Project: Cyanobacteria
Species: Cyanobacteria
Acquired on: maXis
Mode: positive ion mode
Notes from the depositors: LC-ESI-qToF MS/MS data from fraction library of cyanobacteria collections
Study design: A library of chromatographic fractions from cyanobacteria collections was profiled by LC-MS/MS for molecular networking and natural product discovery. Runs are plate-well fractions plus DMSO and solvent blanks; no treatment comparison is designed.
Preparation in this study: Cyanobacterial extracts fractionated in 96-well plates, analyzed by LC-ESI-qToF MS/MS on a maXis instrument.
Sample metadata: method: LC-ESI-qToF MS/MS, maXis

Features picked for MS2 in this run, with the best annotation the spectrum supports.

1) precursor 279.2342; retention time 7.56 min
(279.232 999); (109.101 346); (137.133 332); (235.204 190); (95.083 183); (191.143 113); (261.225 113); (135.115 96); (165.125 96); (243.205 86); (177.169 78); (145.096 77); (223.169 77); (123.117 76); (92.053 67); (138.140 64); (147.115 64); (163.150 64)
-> Composition C18H31O2+; not identified further. Confidence 0.91.
Peak assignments: m/z 109.101 C8H13+ (C10H18O2 lost) | m/z 123.117 C9H15+ (C9H16O2 lost) | m/z 137.133 C10H17+ (C8H14O2 lost) | m/z 163.150 C12H19+ (C6H12O2 lost) | m/z 165.125 C11H17O+ (C7H14O lost) | m/z 191.143 C13H19O+ (C5H12O lost) | m/z 223.169 C14H23O2+ (C4H8 lost) | m/z 235.204 C16H27O+ (C2H4O lost) | m/z 279.232 C18H31O2+ (precursor)

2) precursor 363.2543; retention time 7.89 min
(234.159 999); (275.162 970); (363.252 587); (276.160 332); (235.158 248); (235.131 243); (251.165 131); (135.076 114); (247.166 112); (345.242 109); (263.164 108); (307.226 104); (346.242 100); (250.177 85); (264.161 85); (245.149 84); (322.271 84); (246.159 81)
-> Ion C20H36NaO4+, likely [M+Na]+ of C20H36O4; structure open. Confidence 0.91.
Peak assignments: m/z 135.076 C7H12NaO+ | m/z 235.131 C12H20NaO3+ (C8H16O lost) | m/z 245.149 C14H22NaO2+ (C6H14O2 lost) | m/z 247.166 C14H24NaO2+ (C6H12O2 lost) | m/z 251.165 C15H23O3+ (C5H13NaO lost) | m/z 263.164 C14H24NaO3+ (C6H12O lost) | m/z 275.162 C15H24NaO3+ (C5H12O lost) | m/z 345.242 C20H34NaO3+ (H2O lost) | m/z 363.252 C20H36NaO4+ (precursor)

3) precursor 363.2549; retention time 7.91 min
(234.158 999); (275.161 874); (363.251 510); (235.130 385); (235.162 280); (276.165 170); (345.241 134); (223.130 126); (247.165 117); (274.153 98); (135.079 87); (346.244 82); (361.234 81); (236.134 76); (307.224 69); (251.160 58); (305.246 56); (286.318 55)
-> Ion C20H36NaO4+, likely [M+Na]+ of C20H36O4; structure open. Confidence 0.94.
Peak assignments: m/z 235.130 C12H20NaO3+ (C8H16O lost) | m/z 247.165 C14H24NaO2+ (C6H12O2 lost) | m/z 251.160 C13H24NaO3+ (C7H12O lost) | m/z 275.161 C15H24NaO3+ (C5H12O lost) | m/z 345.241 C20H34NaO3+ (H2O lost) | m/z 363.251 C20H36NaO4+ (precursor)
